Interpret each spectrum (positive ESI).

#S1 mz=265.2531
{"m_z": [81.0706, 83.0854, 85.0654, 95.0861, 97.1014, 107.0844, 109.1001, 111.1155, 121.0996, 123.1163, 135.1169, 137.1296, 149.1318, 163.1465, 191.1796, 247.2421, 248.2451, 265.2535], "I": [75, 104, 41, 127, 158, 53, 81, 52, 68, 72, 129, 41, 90, 37, 47, 405, 57, 1000], "label": ["C6H9+", "C6H11+", "C5H9O+", "C7H11+", "C7H13+", "C8H11+", "C8H13+", "", "", "C9H15+", "C10H15+", "", "C11H17+", "", "C14H23+ (loss of C4H10O)", "C18H31+ (loss of H2O)", "", "C18H33O+ (precursor)"]}
ID: Composition C18H33O+; not identified further. Class: Fatty Acyls. Estimated probability 1.00. RT = 381 s

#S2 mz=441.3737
{"m_z": [109.1010, 121.1012, 123.1170, 133.1019, 149.1330, 161.1333, 163.1479, 189.1629, 203.1800, 215.1793, 217.1939, 219.1750, 221.1921, 233.1903, 247.2047, 423.3638, 424.3675, 441.3717], "I": [179, 192, 199, 150, 188, 163, 251, 201, 229, 164, 149, 188, 196, 204, 301, 863, 146, 1000], "label": ["C8H13+", "C9H13+", "C9H15+", "C10H13+", "C11H17+", "C12H17+", "C12H19+", "C14H21+", "C15H23+", "C16H23+", "C16H25+", "C15H23O+", "", "C16H25O+", "C17H27O+", "C30H47O+ (loss of H2O)", "", "C30H49O2+ (precursor)"]}
ID: Formula C30H48O2, ion [M+H]+. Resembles Soyaspongenol C (C12CC(C)(C)C=CC1(C)CCC1(C)C2=CCC2C3(C)CCC(O)C(C)(CO)C3CCC21C) but not peak for peak; possibly an isomer. Compound class: Lipids and lipid-like molecules > Prenol lipids. RT = 391 s

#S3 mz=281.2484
{"m_z": [79.0538, 81.0697, 83.0839, 95.0854, 97.1014, 107.0858, 109.1001, 111.1151, 123.1155, 133.1014, 141.1275, 142.1305, 147.1155, 149.1310, 245.2289, 253.2525, 263.2397, 281.2488], "I": [207, 323, 373, 252, 374, 102, 172, 211, 260, 236, 1000, 210, 128, 98, 194, 303, 143, 176], "label": ["C6H7+", "C6H9+", "", "C7H11+", "C7H13+", "C8H11+", "C8H13+", "", "", "C10H13+", "C9H17O+", "", "", "", "", "C17H33O+ (loss of CO)", "", "C18H33O2+ (precursor)"]}
ID: Composition C18H33O2+; not identified further. Estimated probability 1.00. RT = 391 s

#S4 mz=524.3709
{"m_z": [87.9017, 99.0398, 104.1061, 106.0514, 124.9985, 137.0342, 184.0738, 185.0800, 203.0902, 216.0988, 258.1118, 337.1219, 341.3071, 342.3072, 421.2803, 506.3566, 508.2995, 524.3699], "I": [32, 33, 253, 82, 172, 31, 930, 67, 42, 33, 39, 48, 180, 43, 42, 60, 42, 1000], "label": ["", "", "C5H14NO+", "", "", "", "C5H15NO4P+", "", "", "", "", "", "C24H39N+•", "", "", "", "", "C26H55NO7P+ (precursor)"]}
ID: lysophosphatidylcholine; LPC 18:0; C26H54NO7P; [M+H]+. RT = 415 s

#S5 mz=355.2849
{"m_z": [81.0697, 95.0848, 97.1010, 109.1014, 121.1009, 123.1154, 135.1151, 137.1321, 149.1344, 165.1639, 175.1458, 177.1633, 245.2242, 246.2281, 263.2374, 337.2747, 338.2791, 355.2829], "I": [84, 101, 120, 106, 114, 174, 93, 121, 128, 111, 97, 82, 281, 107, 1000, 362, 111, 642], "label": ["C6H9+", "C7H11+", "C7H13+", "C8H13+", "C9H13+", "", "", "C10H17+", "", "C12H21+", "", "C13H21+", "", "", "C18H31O+ (loss of C3H8O3)", "C21H37O3+ (loss of H2O)", "", "C21H39O4+ (precursor)"]}
ID: MG 18:2, C21H38O4, [M+H]+ (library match). Belongs to monoacylglycerol. RT = 400 s

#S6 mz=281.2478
{"m_z": [83.0857, 95.0853, 97.1016, 109.1037, 111.1178, 123.1173, 125.1342, 135.1154, 137.0992, 161.1322, 163.1494, 165.1283, 179.1419, 181.1565, 221.2305, 245.2273, 246.2316, 263.2362], "I": [403, 253, 543, 212, 193, 472, 170, 309, 221, 236, 193, 180, 172, 170, 163, 491, 232, 1000], "label": ["C6H11+", "C7H11+", "C7H13+", "", "C8H15+", "C9H15+", "", "", "", "", "", "C11H17O+", "C12H19O+", "", "", "C18H29+ (loss of 2 H2O)", "", "C18H31O+ (loss of H2O)"]}
ID: Composition C18H33O2+; not identified further. Class: Fatty Acyls. Estimated probability 1.00. RT = 429 s

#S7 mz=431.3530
{"m_z": [97.1004, 111.1161, 123.0805, 151.0756, 152.0777, 177.0888, 191.1064, 205.1239, 217.1217, 221.1182, 231.1387, 293.2908, 413.3443, 431.3528], "I": [34, 35, 33, 1000, 55, 54, 53, 34, 77, 84, 42, 37, 71, 999], "label": ["", "", "", "C9H11O2+", "", "", "C12H15O2+", "", "C14H17O2+", "C13H17O3+", "C15H19O2+", "", "", "C28H47O3+ (precursor)"]}
ID: Composition C28H47O3+; not identified further. Class: Prenol lipids. Estimated probability 1.00. RT = 399 s

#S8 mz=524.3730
{"m_z": [86.0975, 95.0750, 104.1060, 105.1054, 124.9967, 182.1850, 184.0731, 185.0768, 227.1485, 251.1279, 339.2986, 341.3061, 383.3674, 421.2769, 506.3582, 507.3746, 522.3450, 524.3707], "I": [56, 30, 199, 30, 37, 25, 607, 54, 30, 24, 39, 127, 32, 55, 75, 25, 40, 1000], "label": ["", "", "C5H14NO+", "", "", "", "C5H15NO4P+", "", "", "", "", "C21H41O3+", "", "", "C26H53NO6P+ (loss of H2O)", "", "", "C26H55NO7P+ (precursor)"]}
ID: lysophosphatidylcholine; LPC 18:0; C26H54NO7P; [M+H]+. RT = 415 s

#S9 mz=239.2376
{"m_z": [79.0542, 81.0691, 82.0793, 83.0846, 85.1004, 86.1063, 95.0861, 97.1019, 99.1166, 109.1002, 111.1182, 113.1298, 123.1193, 137.1323, 155.1854, 178.0482, 181.9829, 239.2386], "I": [50, 507, 59, 369, 1000, 114, 886, 195, 198, 205, 88, 72, 153, 105, 48, 67, 69, 105], "label": ["C6H7+", "C6H9+", "", "C6H11+", "C6H13+", "", "C7H11+", "C7H13+", "C7H15+", "C8H13+", "", "", "", "C10H17+", "", "", "", "C16H31O+ (precursor)"]}
ID: Composition C16H31O+; not identified further. Class: Fatty Acyls. Estimated probability 1.00. RT = 448 s

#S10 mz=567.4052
{"m_z": [109.1017, 135.1166, 145.0473, 173.1266, 177.1684, 187.1461, 189.1620, 191.1788, 195.1806, 203.1795, 215.1807, 219.1762, 244.2197, 257.2299, 260.2153, 423.3627, 424.3681, 549.4465], "I": [72, 117, 102, 59, 84, 66, 162, 83, 55, 121, 180, 102, 80, 61, 56, 1000, 301, 58], "label": ["C8H13+", "C10H15+", "", "", "", "", "", "C14H23+", "", "C15H23+", "C16H23+", "", "", "", "", "C30H47O+", "", ""]}
ID: Composition C36H55O5+; not identified further. Estimated probability 0.97. RT = 416 s

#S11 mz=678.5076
{"m_z": [83.0841, 109.1017, 138.1330, 184.0754, 185.0792, 211.1039, 243.1561, 277.1017, 369.2229, 373.2032, 425.1596, 536.5441, 537.4238, 537.4866, 538.2636, 538.4908, 539.5003, 678.5071], "I": [73, 54, 36, 135, 45, 36, 39, 36, 37, 42, 39, 75, 47, 1000, 40, 351, 112, 87], "label": ["", "C8H13+", "", "C12H10NO+", "", "", "", "", "", "", "", "", "", "C34H65O4+", "", "", "C34H67O4+", "C36H73NO8P+ (precursor)"]}
ID: Composition C36H73NO8P+; not identified further. Class: Glycerophospholipids. Estimated probability 0.99. RT = 420 s

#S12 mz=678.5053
{"m_z": [80.0555, 109.0737, 137.1325, 144.0897, 239.2381, 274.0938, 299.2561, 308.2851, 313.2618, 375.2482, 536.5464, 537.4877, 537.5505, 538.2571, 538.3064, 538.5075, 539.5179, 678.5038], "I": [91, 86, 86, 86, 99, 91, 120, 72, 83, 70, 195, 1000, 96, 91, 78, 749, 201, 227], "label": ["", "", "C10H17+", "", "C16H31O+", "", "C18H35O3+", "", "", "", "", "C34H65O4+", "", "", "", "", "", "C36H73NO8P+ (precursor)"]}
ID: PE 31:0, C36H72NO8P, [M+H]+; phosphatidylethanolamine by its class-specific fragments. RT = 395 s

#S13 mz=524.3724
{"m_z": [86.0940, 104.1075, 105.1072, 106.0512, 124.9980, 184.0736, 185.0786, 186.0755, 258.1134, 341.3040, 506.3638, 524.3723], "I": [41, 239, 27, 26, 26, 830, 73, 30, 51, 93, 30, 1000], "label": ["", "C5H14NO+", "", "", "", "C5H15NO4P+", "", "", "", "C21H41O3+", "", "C26H55NO7P+ (precursor)"]}
ID: LPC 18:0, C26H54NO7P, [M+H]+; lysophosphatidylcholine by its class-specific fragments. RT = 417 s

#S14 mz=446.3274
{"m_z": [111.0804, 119.0490, 123.0428, 130.0563, 135.0661, 136.0748, 165.0549, 165.0899, 166.0954, 167.1086, 182.0814, 183.0836, 265.2445, 308.1090, 385.1637, 428.3084, 439.2537, 442.0670], "I": [37, 68, 114, 37, 37, 461, 200, 158, 36, 38, 1000, 100, 71, 39, 44, 51, 36, 41], "label": ["", "C8H7O+", "", "", "", "C8H10NO+", "C9H9O3+", "C10H13O2+", "", "", "C9H12NO3+", "", "", "", "", "", "", ""]}
ID: Composition C27H44NO4+; not identified further. Class: Carboxylic acids and derivatives. Estimated probability 0.99. RT = 414 s

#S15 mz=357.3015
{"m_z": [81.0685, 83.0856, 95.0864, 97.1019, 109.1008, 121.1001, 135.1161, 149.1316, 165.1657, 247.2414, 248.2444, 265.2533, 266.2532, 283.2722, 339.2553, 339.2912, 340.2943, 357.3011], "I": [166, 341, 186, 135, 101, 163, 203, 168, 99, 411, 142, 1000, 238, 121, 83, 804, 147, 107], "label": ["", "C6H11+", "C7H11+", "C7H13+", "C8H13+", "C9H13+", "C10H15+", "C11H17+", "", "C18H31+", "", "C18H33O+ (loss of C3H8O3)", "", "", "", "C21H39O3+ (loss of H2O)", "", "C21H41O4+ (precursor)"]}
ID: Tentative: MG 18:1 (C21H40O4, [M+H]+). Belongs to monoacylglycerol. RT = 431 s

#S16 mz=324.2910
{"m_z": [81.0700, 83.0836, 95.0852, 109.1002, 121.1013, 123.1156, 163.1485, 172.1322, 181.1594, 245.2264, 247.2444, 263.2370, 265.2516, 283.2619, 284.2679, 306.2801, 307.2624, 324.2908], "I": [66, 45, 94, 65, 36, 81, 41, 35, 33, 38, 40, 99, 92, 93, 63, 67, 90, 1000], "label": ["C6H9+", "", "C7H11+", "C8H13+", "C9H13+", "", "C12H19+", "C9H18NO2+", "C12H21O+", "C18H29+ (loss of C2H9NO2)", "", "C18H31O+ (loss of C2H7NO)", "C18H33O+ (loss of C2H5NO)", "C18H35O2+ (loss of C2H3N)", "", "C20H36NO+ (loss of H2O)", "C20H35O2+ (loss of NH3)", "C20H38NO2+ (precursor)"]}
ID: Composition C20H38NO2+; not identified further. Estimated probability 0.98. RT = 382 s

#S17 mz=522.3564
{"m_z": [86.0962, 104.1059, 124.9982, 184.0734, 185.0758, 258.1125, 339.2855, 460.2502, 504.3392, 520.3508, 522.3575], "I": [26, 189, 62, 652, 35, 24, 31, 26, 44, 24, 1000], "label": ["", "C5H14NO+", "", "C5H15NO4P+", "", "", "", "", "", "", "C26H53NO7P+ (precursor)"]}
ID: Fragments are those of a lysophosphatidylcholine. Mass fits LPC 18:1, C26H52NO7P, as [M+H]+. RT = 375 s

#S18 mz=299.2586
{"m_z": [81.0699, 83.0850, 95.0847, 97.1012, 107.0846, 109.1004, 111.1165, 123.1164, 125.1321, 141.1275, 165.1280, 179.1418, 245.2267, 253.2527, 254.2561, 263.2375, 281.2471, 299.2585], "I": [75, 107, 55, 129, 47, 73, 82, 101, 69, 351, 46, 38, 118, 255, 46, 203, 222, 1000], "label": ["C6H9+", "C6H11+", "C7H11+", "C7H13+", "C8H11+", "C8H13+", "C8H15+", "C9H15+", "C9H17+", "C9H17O+", "", "", "C18H29+ (loss of 3 H2O)", "C17H33O+ (loss of CH2O2)", "", "C18H31O+ (loss of 2 H2O)", "C18H33O2+ (loss of H2O)", "C18H35O3+ (precursor)"]}
ID: Composition C18H35O3+; not identified further. Class: Fatty Acyls. Estimated probability 1.00. RT = 390 s

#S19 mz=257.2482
{"m_z": [81.0704, 83.0838, 85.1003, 93.0716, 99.1172, 103.0747, 109.1005, 113.1322, 121.0905, 123.1181, 131.1069, 153.1685, 162.1103, 163.1530, 177.1534, 187.1690, 218.0954, 257.2472], "I": [91, 69, 343, 60, 134, 100, 67, 61, 51, 88, 61, 55, 49, 43, 94, 94, 51, 1000], "label": ["C6H9+", "", "C6H13+", "", "C7H15+", "C5H11O2+", "C8H13+", "C8H17+", "", "", "C7H15O2+", "", "", "", "", "C11H23O2+ (loss of C5H10)", "", "C16H33O2+ (precursor)"]}
ID: Composition C16H33O2+; not identified further. Class: Fatty Acyls. Estimated probability 0.98. RT = 447 s.
Candidates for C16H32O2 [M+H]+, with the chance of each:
Methyl pentadecanoate, CCCCCCCCCCCCCCC(=O)OC (11%)
Palmitic acid, CCCCCCCCCCCCCCCC(=O)O (4%)
none of these (85%)

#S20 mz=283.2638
{"m_z": [81.0696, 83.0852, 85.1010, 95.0851, 97.0647, 97.1008, 121.1009, 125.0957, 135.1167, 139.1115, 149.1324, 153.1278, 163.1482, 167.1431, 181.1587, 247.2424, 265.2530, 283.2635], "I": [226, 374, 354, 229, 241, 339, 241, 258, 361, 371, 375, 312, 302, 277, 244, 865, 1000, 232], "label": ["C6H9+", "C6H11+", "C6H13+", "C7H11+", "C6H9O+", "C7H13+", "C9H13+", "C8H13O+", "C10H15+", "C9H15O+", "C11H17+", "C10H17O+", "", "C11H19O+", "C12H21O+", "C18H31+ (loss of 2 H2O)", "C18H33O+ (loss of H2O)", "C18H35O2+ (precursor)"]}
ID: Composition C18H35O2+; not identified further. Possibly formed in the source. Estimated probability 1.00. RT = 380 s

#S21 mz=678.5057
{"m_z": [91.0510, 123.1155, 208.1375, 239.2408, 299.2484, 313.2774, 317.0674, 363.9369, 365.1333, 521.5242, 536.5371, 537.4254, 537.4891, 538.5145, 539.5024, 540.4968, 657.3737, 678.4971], "I": [35, 51, 37, 93, 54, 50, 44, 49, 48, 65, 123, 65, 1000, 479, 132, 52, 60, 189], "label": ["", "", "", "", "", "", "", "", "", "", "C35H70NO2+", "C29H62O6P+", "C34H65O4+", "", "C34H67O4+", "C33H66NO4+", "", ""]}
ID: Level 3: PE 31:0 | C36H72NO8P | [M+H]+. Only the total of carbons and double bonds is known. RT = 419 s

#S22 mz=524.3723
{"m_z": [86.0961, 104.1074, 124.9994, 184.0436, 184.0744, 185.0811, 199.0358, 258.1196, 341.3044, 342.3068, 367.9761, 502.4878, 506.3659, 521.4279, 524.3728], "I": [52, 93, 47, 19, 496, 39, 22, 37, 131, 30, 17, 18, 19, 23, 1000], "label": ["C5H12N+", "C5H14NO+", "C2H6O4P+", "", "", "C9H13O4+", "C5H12O6P+", "", "C21H41O3+", "", "", "", "", "", "C26H55NO7P+ (precursor)"]}
ID: [M+H]+ of LPC 18:0, C26H54NO7P (rule-based lipid annotation). RT = 416 s

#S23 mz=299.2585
{"m_z": [81.0696, 83.0852, 95.0852, 97.1011, 109.1004, 111.1170, 123.1161, 125.1317, 141.1273, 142.1316, 147.1161, 165.1279, 179.1433, 245.2260, 253.2518, 263.2375, 281.2480, 299.2589], "I": [92, 98, 76, 140, 50, 98, 89, 49, 322, 36, 35, 36, 46, 125, 207, 188, 171, 1000], "label": ["C6H9+", "C6H11+", "C7H11+", "C7H13+", "C8H13+", "C8H15+", "C9H15+", "C9H17+", "C9H17O+", "", "C11H15+", "", "", "C18H29+ (loss of 3 H2O)", "C17H33O+ (loss of CH2O2)", "C18H31O+ (loss of 2 H2O)", "C18H33O2+ (loss of H2O)", "C18H35O3+ (precursor)"]}
ID: Composition C18H35O3+; not identified further. Class: Fatty Acyls. Estimated probability 1.00. RT = 390 s

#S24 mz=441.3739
{"m_z": [95.0852, 121.1012, 135.1152, 147.1184, 149.1322, 161.1324, 163.1479, 175.1478, 177.1650, 201.1622, 203.1798, 215.1799, 217.1958, 221.1907, 247.2049, 423.3640, 424.3668, 441.3741], "I": [185, 147, 147, 176, 160, 228, 222, 182, 181, 144, 303, 208, 178, 242, 190, 704, 144, 1000], "label": ["C7H11+", "C9H13+", "", "", "C11H17+", "C12H17+", "C12H19+", "C13H19+", "", "", "C15H23+", "C16H23+", "C16H25+", "C15H25O+", "C17H27O+", "C30H47O+ (loss of H2O)", "", "C30H49O2+ (precursor)"]}
ID: Tentative: Soyaspongenol C (C30H48O2, [M+H]+), CC1(C)C=CC2(C)CCC3(C)C(=CCC4C5(C)CCC(O)C(C)(CO)C5CCC43C)C2C1, or a close isomer. Class: Lipids and lipid-like molecules / Prenol lipids. RT = 390 s

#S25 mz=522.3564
{"m_z": [86.0969, 104.1062, 125.0001, 184.0736, 185.0773, 258.1110, 504.3477, 519.3223, 522.3557], "I": [32, 213, 70, 571, 27, 27, 51, 19, 1000], "label": ["C5H12N+", "C5H14NO+", "C2H6O4P+", "C5H15NO4P+", "", "", "C26H51NO6P+ (loss of H2O)", "", "C26H53NO7P+ (precursor)"]}
ID: Fragments are those of a lysophosphatidylcholine. Mass fits LPC 18:1, C26H52NO7P, as [M+H]+. Double-bond position and branching are not determined. RT = 376 s

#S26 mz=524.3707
{"m_z": [89.0575, 104.1056, 107.0573, 116.9996, 125.0046, 133.0847, 177.0946, 177.1173, 184.0736, 185.0783, 327.2022, 341.3074, 421.2710, 449.3719, 493.2626, 509.3961, 522.3522, 524.3662], "I": [42, 110, 39, 46, 63, 52, 40, 44, 1000, 123, 309, 138, 46, 39, 40, 42, 168, 286], "label": ["", "", "", "", "", "", "", "", "C5H15NO4P+", "", "", "C24H39N+•", "C21H42O6P+", "", "", "", "", "C26H55NO7P+ (precursor)"]}
ID: lysophosphatidylcholine; LPC 18:0; C26H54NO7P; [M+H]+. RT = 402 s

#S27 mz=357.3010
{"m_z": [81.0709, 83.0858, 95.0844, 121.1010, 123.1175, 135.1153, 137.1453, 153.1314, 163.0829, 179.1818, 247.2431, 263.2368, 265.2526, 266.2605, 267.2618, 283.2574, 339.2870, 357.2990], "I": [342, 130, 107, 326, 84, 128, 82, 114, 87, 112, 643, 114, 1000, 162, 134, 100, 212, 157], "label": ["C6H9+", "C6H11+", "C7H11+", "C9H13+", "C9H15+", "", "", "", "", "", "C18H31+", "C18H31O+ (loss of C3H10O3)", "C18H33O+ (loss of C3H8O3)", "", "", "", "C21H39O3+ (loss of H2O)", "C21H41O4+ (precursor)"]}
ID: Likely formula C21H40O4 ([M+H]+, ion C21H41O4+). Estimated probability 0.79. RT = 426 s

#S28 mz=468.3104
{"m_z": [131.0723, 139.1477, 157.1046, 160.0608, 199.0547, 216.0359, 296.2949, 297.2401, 299.2472, 327.2887, 328.2933, 382.2381, 407.2569, 421.3367, 422.2541, 450.2966, 466.3191, 468.3141], "I": [85, 88, 104, 104, 104, 98, 129, 88, 129, 1000, 249, 95, 142, 126, 126, 407, 107, 562], "label": ["", "C10H19+", "", "C6H10NO4+", "", "", "C19H38NO+", "", "", "C20H39O3+", "", "", "C20H40O6P+ (loss of C2H7NO)", "", "", "C22H45NO6P+ (loss of H2O)", "", ""]}
ID: Level 3: LPE 17:0 | C22H46NO7P | [M+H]+. RT = 377 s

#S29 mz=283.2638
{"m_z": [83.0851, 85.1013, 95.0852, 97.1013, 111.0804, 121.1014, 125.0959, 135.1165, 139.1117, 149.1329, 153.1274, 163.1485, 167.1435, 177.1643, 181.1586, 247.2423, 265.2540, 266.2569], "I": [355, 349, 305, 336, 217, 278, 261, 328, 357, 342, 309, 294, 294, 232, 240, 899, 1000, 211], "label": ["C6H11+", "C6H13+", "C7H11+", "C7H13+", "C7H11O+", "C9H13+", "C8H13O+", "C10H15+", "C9H15O+", "C11H17+", "C10H17O+", "", "C11H19O+", "", "C12H21O+", "C18H31+ (loss of 2 H2O)", "C18H33O+ (loss of H2O)", ""]}
ID: Composition C18H35O2+; not identified further. Estimated probability 1.00. RT = 379 s

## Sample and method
Source: Homo sapiens
Acquired on: impact
Study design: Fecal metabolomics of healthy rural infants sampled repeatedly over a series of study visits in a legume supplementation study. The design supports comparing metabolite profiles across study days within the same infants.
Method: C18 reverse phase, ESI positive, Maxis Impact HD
Clinical group: healthy
Material: feces
Time: day 2
Extract: ethanol-water (9:1)
Dataset: Malawi Legume Study
